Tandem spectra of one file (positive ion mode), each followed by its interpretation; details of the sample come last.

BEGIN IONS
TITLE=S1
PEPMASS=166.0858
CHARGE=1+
121.0851 10
120.0813 97 C8H10N+ phenylalanine immonium
118.0638 9 C8H8N+ loss of CH4O2
104.0578 9
103.0545 100 C8H7+ loss of CH5NO2
93.0699 5 C7H9+ loss of C2H3NO2
91.0570 6
END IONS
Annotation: Phenylalanine, NC(Cc1ccccc1)C(=O)O; C9H11NO2, [M+H]+. No standard was run. Observed at 75 s.
Structure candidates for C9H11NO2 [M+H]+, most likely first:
  Phenylalanine, NC(Cc1ccccc1)C(=O)O (93%)
  not listed (7%)

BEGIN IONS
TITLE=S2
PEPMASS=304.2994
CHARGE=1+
304.2989 85 C21H38N+ (precursor)
214.2452 4
213.2396 17
212.2363 100 C14H30N+ loss of C7H8
92.0603 6
91.0552 22 C7H7+
END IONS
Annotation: Benzododecinium, CCCCCCCCCCCC[N+](C)(C)Cc1ccccc1 or a close isomer (C21H38N, [M]+). Class: Benzene and substituted derivatives. Observed at 465 s.
Structure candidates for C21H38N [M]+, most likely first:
  Benzododecinium, CCCCCCCCCCCC[N+](C)(C)Cc1ccccc1 (97%)
  not listed (3%)

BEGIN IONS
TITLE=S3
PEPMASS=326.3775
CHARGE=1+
326.3771 100 C22H48N+ (precursor)
187.2236 3
186.2206 20 C12H28N+
184.2041 2 C12H26N+
END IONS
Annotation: Didecyl-dimethylammonium, CCCCCCCCCC[N+](C)(C)CCCCCCCCCC or a close isomer (C22H48N, [M]+). Class: Organonitrogen compounds. Observed at 527 s.
Structure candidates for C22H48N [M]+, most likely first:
  Didecyl-dimethylammonium, CCCCCCCCCC[N+](C)(C)CCCCCCCCCC (96%)
  not listed (4%)

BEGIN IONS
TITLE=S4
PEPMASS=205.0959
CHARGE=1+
189.0746 5
188.0710 22 C11H10NO2+ loss of NH3
170.0602 27 C11H8NO+ loss of H2O + NH3
159.0916 10 C10H11N2+ tryptophan immonium
147.0639 9
146.0598 82 C9H8NO+ loss of C2H5NO
144.0801 39 C10H10N+ loss of CH3NO2
143.0731 55
142.0650 14 C10H8N+ loss of CH5NO2
132.0820 27 C9H10N+ loss of C2H3NO2
130.0641 28 C9H8N+ indolylmethyl (quinolinium)
128.0509 4
119.0674 6
118.0657 100 C8H8N+ loss of C3H5NO2
117.0589 22
116.0600 7
115.0553 35 C9H7+ loss of C2H6N2O2
91.0552 8 C7H7+
END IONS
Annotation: Putatively Tryptophan (C11H12N2O2, [M+H]+): NC(Cc1c[nH]c2ccccc12)C(=O)O. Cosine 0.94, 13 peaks. Observed at 165 s.

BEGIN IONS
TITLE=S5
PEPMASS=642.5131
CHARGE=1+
642.5172 25 C33H72NO10+ (precursor)
626.4917 9
625.4843 27 C33H69O10+ loss of NH3
416.2617 5
415.2504 35 C18H39O10+
371.2278 7 C16H35O9+
343.3210 9 C21H43O3+
327.2040 6
309.1912 5 C14H29O7+
299.2910 19 C19H39O2+
265.1640 5 C12H25O6+
255.2658 7 C17H35O+
221.1370 11 C10H21O5+
212.2441 5
211.2426 14 C15H31+
177.1112 71 C8H17O4+
175.0935 10
155.1794 7 C11H23+
141.1652 14 C10H21+
133.0861 100 C6H13O3+
97.1040 5
89.0585 7 C4H9O2+
END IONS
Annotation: Likely formula C33H68O10 ([M+NH4]+, ion C33H72NO10+). Observed at 600 s.
Structure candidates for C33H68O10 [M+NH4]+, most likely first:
  CCCCCCCCCCCCCCCOCCOCCOCCOCCOCCOCCOCCOCCOCCO (45%)
  not listed (55%)

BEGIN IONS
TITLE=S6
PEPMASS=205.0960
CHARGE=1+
189.0747 5
188.0688 20 C11H10NO2+ loss of NH3
170.0576 25
159.0905 18 C10H11N2+ tryptophan immonium
147.0621 7
146.0596 79 C9H8NO+ loss of C2H5NO
144.0787 38
143.0726 47
142.0640 34 C10H8N+ loss of CH5NO2
133.0840 5
132.0806 28 C9H10N+ loss of C2H3NO2
131.0668 8
130.0648 25 C9H8N+ indolylmethyl (quinolinium)
119.0683 11
118.0650 100 C8H8N+ loss of C3H5NO2
117.0593 28
116.0539 5
115.0544 30 C9H7+ loss of C2H6N2O2
91.0529 5 C7H7+
END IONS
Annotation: Tryptophan, C11H12N2O2, [M+H]+, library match (level 2). SMILES NC(Cc1c[nH]c2ccccc12)C(=O)O No standard was run, so an isomer is possible. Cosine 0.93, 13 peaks. Observed at 162 s.

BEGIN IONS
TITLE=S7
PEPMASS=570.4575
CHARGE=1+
570.4561 8 C29H64NO9+ (precursor)
554.4293 11 C28H60NO9+ loss of CH4
553.4296 29 C29H61O9+ loss of NH3
509.4058 5 C27H57O8+ loss of C2H7NO
372.2224 6 C15H34NO9+
371.2255 30 C16H35O9+
327.2027 6 C14H31O8+
315.2865 9
283.1731 13 C12H27O7+
271.2614 24 C17H35O2+
265.1662 10 C12H25O6+
227.2359 11 C15H31O+
221.1370 12 C10H21O5+
183.2115 11 C13H27+
177.1115 62 C8H17O4+
175.0958 6 C8H15O4+
161.1161 5 C8H17O3+
134.0889 8
133.0861 100 C6H13O3+
131.0728 8
127.1470 6 C9H19+
117.0921 5 C6H13O2+
END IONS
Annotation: Likely formula C29H60O9 ([M+NH4]+, ion C29H64NO9+). Class: Organooxygen compounds. Observed at 548 s.
Structure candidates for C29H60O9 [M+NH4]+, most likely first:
  CCCCCCCCCCCCCOCCOCCOCCOCCOCCOCCOCCOCCO (28%)
  CC(C)CCCCCCCCCCOCCOCCOCCOCCOCCOCCOCCOCCO (10%)
  not listed (62%)

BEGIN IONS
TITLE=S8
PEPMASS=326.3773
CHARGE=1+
326.3770 100 C22H48N+ (precursor)
187.2240 3
186.2206 23 C12H28N+
184.2061 3 C12H26N+
END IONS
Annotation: Didecyl-dimethylammonium, CCCCCCCCCC[N+](C)(C)CCCCCCCCCC or a close isomer (C22H48N, [M]+). Observed at 530 s.
Structure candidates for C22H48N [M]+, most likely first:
  Didecyl-dimethylammonium, CCCCCCCCCC[N+](C)(C)CCCCCCCCCC (96%)
  not listed (4%)

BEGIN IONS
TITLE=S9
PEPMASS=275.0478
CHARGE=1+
275.0472 100 C13H11N2O3S+ (precursor)
227.0784 3
226.0724 26
212.0874 1
211.0856 10 C13H11N2O+ loss of O2S
210.0762 2
209.0698 1
196.0920 4
195.0886 14
194.0830 30
193.0754 6 C13H9N2+ loss of H2O3S
182.0810 1
108.0442 2 C6H6NO+
END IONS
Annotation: C13H10N2O3S, seen as [M+H]+. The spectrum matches Ensulizole, c1c(S(=O)(=O)O)ccc2[nH]c(-c3ccccc3)nc12 (MSI level 2). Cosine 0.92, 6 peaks. Observed at 188 s.

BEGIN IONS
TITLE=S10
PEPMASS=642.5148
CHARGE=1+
642.5120 23 C33H72NO10+ (precursor)
626.4976 13
625.4842 27 C33H69O10+ loss of NH3
416.2549 10
415.2543 22 C18H39O10+
371.2277 7 C16H35O9+
353.2147 7
343.3157 10
299.2930 7 C19H39O2+
283.1724 7
265.1643 14 C12H25O6+
221.1369 21 C10H21O5+
211.2403 28 C15H31+
178.1160 9
177.1118 77 C8H17O4+
175.0949 7 C8H15O4+
169.1946 6 C12H25+
134.0896 9
133.0859 100 C6H13O3+
131.0716 6 C6H11O3+
117.0921 7 C6H13O2+
113.1341 7 C8H17+
END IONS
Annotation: Likely formula C33H68O10 ([M+NH4]+, ion C33H72NO10+). Observed at 602 s.
Structure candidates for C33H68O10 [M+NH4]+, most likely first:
  CCCCCCCCCCCCCCCOCCOCCOCCOCCOCCOCCOCCOCCOCCO (45%)
  not listed (55%)

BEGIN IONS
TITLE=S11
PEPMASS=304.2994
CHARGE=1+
304.2979 75 C21H38N+ (precursor)
214.2434 2
213.2396 9
212.2363 100 C14H30N+ loss of C7H8
91.0552 24 C7H7+
END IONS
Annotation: Benzododecinium, CCCCCCCCCCCC[N+](C)(C)Cc1ccccc1 or a close isomer (C21H38N, [M]+). Observed at 464 s.
Structure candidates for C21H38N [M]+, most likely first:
  Benzododecinium, CCCCCCCCCCCC[N+](C)(C)Cc1ccccc1 (97%)
  not listed (3%)

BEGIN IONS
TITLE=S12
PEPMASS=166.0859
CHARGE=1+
121.0830 9
120.0810 100 C8H10N+ phenylalanine immonium
119.0737 6
118.0647 4 C8H8N+ loss of CH4O2
107.0485 4 C7H7O+ loss of C2H5NO
104.0577 11
103.0552 85 C8H7+ loss of CH5NO2
102.0485 2
93.0708 4 C7H9+ loss of C2H3NO2
91.0543 6 C7H7+ benzyl/tropylium
END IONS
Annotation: Level 2: Phenylalanine | C9H11NO2 | [M+H]+ | NC(Cc1ccccc1)C(=O)O. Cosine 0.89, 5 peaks. Observed at 81 s.

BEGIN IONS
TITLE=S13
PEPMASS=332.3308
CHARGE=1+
332.3301 100 C23H42N+ (precursor)
242.2750 1
241.2694 15
240.2677 94 C16H34N+ loss of C7H8
92.0589 1
91.0550 20 C7H7+
END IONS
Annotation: Benzyl-dimethyl-tetradecylammonium, CCCCCCCCCCCCCC[N+](C)(C)Cc1ccccc1 or a close isomer (C23H42N, [M]+). Class: Benzene and substituted derivatives. Observed at 504 s.
Structure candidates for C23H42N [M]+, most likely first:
  Benzyl-dimethyl-tetradecylammonium, CCCCCCCCCCCCCC[N+](C)(C)Cc1ccccc1 (97%)
  not listed (3%)

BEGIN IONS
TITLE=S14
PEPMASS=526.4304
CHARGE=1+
510.4026 11
509.3986 23 C27H57O8+ loss of NH3
449.2536 6
447.2630 10
328.2003 7
327.1997 39 C14H31O8+
315.2910 5
283.1704 9
271.2615 6 C17H35O2+
265.1659 7 C12H25O6+
239.1472 7 C10H23O6+
227.2321 12
221.1362 15
184.2121 5
183.2080 23
178.1143 8
177.1115 72
134.0900 6
133.0855 100
127.1489 10 C9H19+
117.0902 9 C6H13O2+
89.0588 5
END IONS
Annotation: Likely formula C27H56O8 ([M+NH4]+, ion C27H60NO8+). Class: Organooxygen compounds. Observed at 550 s.
Structure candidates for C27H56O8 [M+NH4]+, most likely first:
  CCCCCCCCCCCCCOCCOCCOCCOCCOCCOCCOCCO (23%)
  CC(C)CCCCCCCCCCOCCOCCOCCOCCOCCOCCOCCO (15%)
  not listed (62%)

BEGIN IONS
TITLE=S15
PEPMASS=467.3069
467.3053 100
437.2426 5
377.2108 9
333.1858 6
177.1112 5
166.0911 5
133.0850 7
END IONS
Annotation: No confident match or formula. Observed at 587 s.

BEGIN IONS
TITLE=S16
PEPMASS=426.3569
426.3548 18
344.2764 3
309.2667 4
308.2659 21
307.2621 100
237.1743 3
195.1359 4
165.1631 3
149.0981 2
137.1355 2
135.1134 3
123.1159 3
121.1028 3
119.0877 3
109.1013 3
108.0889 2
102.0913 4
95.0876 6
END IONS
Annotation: No confident match or formula. Observed at 476 s.

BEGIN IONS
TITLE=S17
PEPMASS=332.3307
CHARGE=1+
332.3292 100 C23H42N+ (precursor)
312.3182 2
241.2704 15
240.2674 89 C16H34N+ loss of C7H8
91.0557 18 C7H7+
END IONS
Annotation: Benzyl-dimethyl-tetradecylammonium, CCCCCCCCCCCCCC[N+](C)(C)Cc1ccccc1 or a close isomer (C23H42N, [M]+). Observed at 506 s.
Structure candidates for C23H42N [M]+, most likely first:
  Benzyl-dimethyl-tetradecylammonium, CCCCCCCCCCCCCC[N+](C)(C)Cc1ccccc1 (97%)
  not listed (3%)

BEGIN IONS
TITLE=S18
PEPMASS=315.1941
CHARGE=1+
315.1928 19 C20H27O3+ (precursor)
269.1874 7 C19H25O+ loss of CH2O2
227.1405 13 C16H19O+ loss of C4H8O2
214.1284 5
213.1258 25 C15H17O+
209.1295 5
199.1099 19 C14H15O+
188.1147 15
187.1104 100 C13H15O+
172.0888 5
171.0792 25 C12H11O+
157.0631 12 C11H9O+
147.0791 11 C10H11O+
145.0651 9 C10H9O+
143.0853 6 C11H11+
131.0841 6 C10H11+
129.0700 8 C10H9+
117.0689 10 C9H9+
END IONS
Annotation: [M+H]+ of 1,4a-dimethyl-9-oxo-7-propan-2-yl-3,4,10,10a-tetrahydro-2H-phenanthrene-1-carboxylic acid (C20H26O3); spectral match. C1(C)(C(=O)O)CCCC2(C)c3ccc(C(C)C)cc3C(=O)CC12 Stereochemistry is not determined. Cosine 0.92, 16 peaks. Observed at 453 s.

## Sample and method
Organism listed for the study: Homo sapiens
MS platform: maXis
Material: child mattress dust
Health: no asthma
Study: Mattress Dust
